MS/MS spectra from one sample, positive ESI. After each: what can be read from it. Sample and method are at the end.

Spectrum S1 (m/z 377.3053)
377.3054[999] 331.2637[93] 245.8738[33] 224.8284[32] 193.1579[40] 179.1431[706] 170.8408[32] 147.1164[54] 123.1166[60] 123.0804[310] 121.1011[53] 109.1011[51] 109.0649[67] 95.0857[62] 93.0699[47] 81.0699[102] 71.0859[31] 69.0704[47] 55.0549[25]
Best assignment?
Best ion formula, uncertain: C24H41O3+. Confidence 0.84. Retention 8.3 min.
Peaks:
  69.0704 = C5H9+
  71.0859 = C5H11+
  81.0699 = C6H9+
  93.0699 = C7H9+
  95.0857 = C7H11+
  109.0649 = C7H9O+
  109.1011 = C8H13+
  121.1011 = C9H13+
  123.0804 = C8H11O+
  123.1166 = C9H15+
  147.1164 = C11H15+
  179.1431 = C12H19O+
  193.1579 = C13H21O+
  331.2637 = C22H35O2+ loss of C2H6O
  377.3054 = precursor

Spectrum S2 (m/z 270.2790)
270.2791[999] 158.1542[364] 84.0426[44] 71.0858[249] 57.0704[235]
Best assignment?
Ion C17H36NO+, likely [M+H]+ of C17H35NO; structure open. Confidence 0.97. Retention 7.9 min.
Candidates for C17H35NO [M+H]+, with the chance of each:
  N,N-bis(2-ethylhexyl)formamide, CCCCC(CC)CN(C=O)CC(CC)CCCC: 0.28
  N,N-dioctylformamide, CCCCCCCCN(C=O)CCCCCCCC: 0.06
  N-octylnonanamide, CCCCCCCCNC(=O)CCCCCCCC: 0.04
  something else: 0.62
Peaks:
  57.0704 = C4H9+
  71.0858 = C5H11+
  158.1542 = C9H20NO+
  270.2791 = precursor

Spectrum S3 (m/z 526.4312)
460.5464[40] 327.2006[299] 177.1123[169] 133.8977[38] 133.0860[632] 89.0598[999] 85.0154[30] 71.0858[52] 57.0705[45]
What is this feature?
Ion C27H60NO8+, likely [M+NH4]+ of C27H56O8; structure open. Class: Organooxygen compounds. Confidence 0.98. Retention 7.4 min.
Candidates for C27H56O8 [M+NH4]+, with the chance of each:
  CCCCCCCCCCCCCOCCOCCOCCOCCOCCOCCOCCO: 0.19
  CCCCCCCCCCCC(C)OCCOCCOCCOCCOCCOCCOCCO (in silico): 0.10
  something else: 0.71
Peaks:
  57.0705 = C4H9+
  71.0858 = C5H11+
  327.2006 = C14H31O8+

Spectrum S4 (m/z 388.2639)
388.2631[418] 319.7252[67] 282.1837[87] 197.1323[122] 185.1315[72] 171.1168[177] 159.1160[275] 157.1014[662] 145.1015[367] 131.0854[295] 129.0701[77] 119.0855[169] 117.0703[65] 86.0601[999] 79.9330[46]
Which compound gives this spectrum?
The ion is C27H34NO+. Confidence 0.96. Retention 7.4 min.
Peaks:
  86.0601 = C4H8NO+
  117.0703 = C9H9+
  119.0855 = C9H11+
  129.0701 = C10H9+
  131.0854 = C10H11+
  145.1015 = C11H13+
  157.1014 = C12H13+
  159.1160 = C12H15+
  171.1168 = C13H15+
  197.1323 = C15H17+
  388.2631 = precursor

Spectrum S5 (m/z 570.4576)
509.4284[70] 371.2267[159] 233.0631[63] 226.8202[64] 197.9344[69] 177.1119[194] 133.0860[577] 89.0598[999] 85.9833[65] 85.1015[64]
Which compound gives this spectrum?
Ion C29H64NO9+, likely [M+NH4]+ of C29H60O9; structure open. Class: Organooxygen compounds. Confidence 0.94. Retention 7.4 min.
Candidates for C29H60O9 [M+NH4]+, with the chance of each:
  CCCCCCCCCCCC(C)OCCOCCOCCOCCOCCOCCOCCOCCO: 0.26
  CCCCCCCCCCCCCOCCOCCOCCOCCOCCOCCOCCOCCO: 0.14
  CCCCCCCCCCC(CC)OCCOCCOCCOCCOCCOCCOCCOCCO (in silico): 0.04
  CCCCCCC(CCCCCC)OCCOCCOCCOCCOCCOCCOCCOCCO (in silico): 0.03
  something else: 0.53
Peaks:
  85.1015 = C6H13+
  89.0598 = C4H9O2+
  133.0860 = C6H13O3+
  177.1119 = C8H17O4+
  371.2267 = C16H35O9+

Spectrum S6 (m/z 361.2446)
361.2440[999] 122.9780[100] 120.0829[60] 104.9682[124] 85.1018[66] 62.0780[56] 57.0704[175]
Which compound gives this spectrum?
Unassigned. Retention 9.2 min.

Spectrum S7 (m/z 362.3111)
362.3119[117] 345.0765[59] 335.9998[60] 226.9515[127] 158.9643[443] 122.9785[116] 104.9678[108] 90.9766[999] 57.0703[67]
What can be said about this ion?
No confident match or formula. Retention 8.5 min.

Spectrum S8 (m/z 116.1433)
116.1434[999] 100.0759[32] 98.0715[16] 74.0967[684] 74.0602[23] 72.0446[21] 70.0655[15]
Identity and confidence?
Ion C7H18N+, likely [M+H]+ of C7H17N; structure open. Class: Organonitrogen compounds. Confidence 0.96. Retention 11.8 min.
Peaks:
  74.0967 = C4H12N+ loss of C3H6
  116.1434 = precursor

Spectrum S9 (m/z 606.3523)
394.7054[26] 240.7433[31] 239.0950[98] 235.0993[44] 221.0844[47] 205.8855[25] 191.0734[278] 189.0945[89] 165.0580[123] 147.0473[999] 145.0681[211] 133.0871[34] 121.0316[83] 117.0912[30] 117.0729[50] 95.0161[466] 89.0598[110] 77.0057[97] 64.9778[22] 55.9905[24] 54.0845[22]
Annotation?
Unassigned. Retention 7.3 min.

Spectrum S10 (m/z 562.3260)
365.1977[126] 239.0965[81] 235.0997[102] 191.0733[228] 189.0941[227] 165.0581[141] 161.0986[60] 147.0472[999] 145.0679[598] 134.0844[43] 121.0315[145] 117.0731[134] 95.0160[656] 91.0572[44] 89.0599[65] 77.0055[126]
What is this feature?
No confident match or formula. Retention 7.3 min.

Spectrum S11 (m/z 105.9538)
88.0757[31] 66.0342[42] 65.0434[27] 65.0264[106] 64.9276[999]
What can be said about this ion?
Not annotated. Retention 8.0 min.

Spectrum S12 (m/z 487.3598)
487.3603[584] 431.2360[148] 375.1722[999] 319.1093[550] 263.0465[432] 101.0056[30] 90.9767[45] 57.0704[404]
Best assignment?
Unknown. Retention 7.5 min.

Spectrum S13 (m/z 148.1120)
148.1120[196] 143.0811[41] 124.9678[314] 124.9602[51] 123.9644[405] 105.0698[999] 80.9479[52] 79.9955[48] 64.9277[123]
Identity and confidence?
The ion is C10H14N+. Confidence 0.99. Retention 9.2 min.
Peaks:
  105.0698 = C8H9+ loss of C2H5N
  148.1120 = precursor

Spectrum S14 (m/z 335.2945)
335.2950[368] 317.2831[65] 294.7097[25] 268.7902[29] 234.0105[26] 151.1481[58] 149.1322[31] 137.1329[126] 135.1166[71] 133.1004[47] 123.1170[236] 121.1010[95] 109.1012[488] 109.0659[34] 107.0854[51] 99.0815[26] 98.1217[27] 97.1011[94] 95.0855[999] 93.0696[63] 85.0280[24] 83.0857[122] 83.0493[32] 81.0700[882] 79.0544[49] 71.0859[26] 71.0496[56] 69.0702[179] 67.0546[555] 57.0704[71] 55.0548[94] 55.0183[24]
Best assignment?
The ion is C22H39O2+. Confidence 1.00. Retention 8.1 min.
Peaks:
  55.0548 = C4H7+
  57.0704 = C4H9+
  67.0546 = C5H7+
  69.0702 = C5H9+
  71.0496 = C4H7O+
  79.0544 = C6H7+
  81.0700 = C6H9+
  83.0857 = C6H11+
  93.0696 = C7H9+
  95.0855 = C7H11+
  97.1011 = C7H13+
  107.0854 = C8H11+
  109.1012 = C8H13+
  121.1010 = C9H13+
  123.1170 = C9H15+
  133.1004 = C10H13+
  135.1166 = C10H15+
  137.1329 = C10H17+
  151.1481 = C11H19+
  335.2950 = precursor

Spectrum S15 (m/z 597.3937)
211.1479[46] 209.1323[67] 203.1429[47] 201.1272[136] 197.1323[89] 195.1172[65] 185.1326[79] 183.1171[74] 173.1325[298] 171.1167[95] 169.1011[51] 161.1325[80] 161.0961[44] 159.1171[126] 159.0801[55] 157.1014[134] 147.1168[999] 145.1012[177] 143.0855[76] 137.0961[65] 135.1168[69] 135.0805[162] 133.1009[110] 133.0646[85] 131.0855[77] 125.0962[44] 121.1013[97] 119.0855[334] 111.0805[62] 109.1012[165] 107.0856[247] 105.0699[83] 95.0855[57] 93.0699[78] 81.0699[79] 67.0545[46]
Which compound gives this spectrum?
The ion is C40H53O4+. Class: Prenol lipids. Confidence 1.00. Retention 8.6 min.
Peaks:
  67.0545 = C5H7+
  81.0699 = C6H9+
  93.0699 = C7H9+
  95.0855 = C7H11+
  105.0699 = C8H9+
  107.0856 = C8H11+
  109.1012 = C8H13+
  111.0805 = C7H11O+
  119.0855 = C9H11+
  121.1013 = C9H13+
  125.0962 = C8H13O+
  131.0855 = C10H11+
  133.0646 = C9H9O+
  133.1009 = C10H13+
  135.0805 = C9H11O+
  135.1168 = C10H15+
  137.0961 = C9H13O+
  143.0855 = C11H11+
  145.1012 = C11H13+
  147.1168 = C11H15+
  157.1014 = C12H13+
  159.0801 = C11H11O+
  159.1171 = C12H15+
  161.0961 = C11H13O+
  161.1325 = C12H17+
  169.1011 = C13H13+
  171.1167 = C13H15+
  173.1325 = C13H17+
  183.1171 = C14H15+
  185.1326 = C14H17+
  195.1172 = C15H15+
  197.1323 = C15H17+
  201.1272 = C14H17O+
  203.1429 = C14H19O+
  209.1323 = C16H17+
  211.1479 = C16H19+

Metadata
Source given for the study: environmental samples
Mass spectrometer: Q Exactive
Preparation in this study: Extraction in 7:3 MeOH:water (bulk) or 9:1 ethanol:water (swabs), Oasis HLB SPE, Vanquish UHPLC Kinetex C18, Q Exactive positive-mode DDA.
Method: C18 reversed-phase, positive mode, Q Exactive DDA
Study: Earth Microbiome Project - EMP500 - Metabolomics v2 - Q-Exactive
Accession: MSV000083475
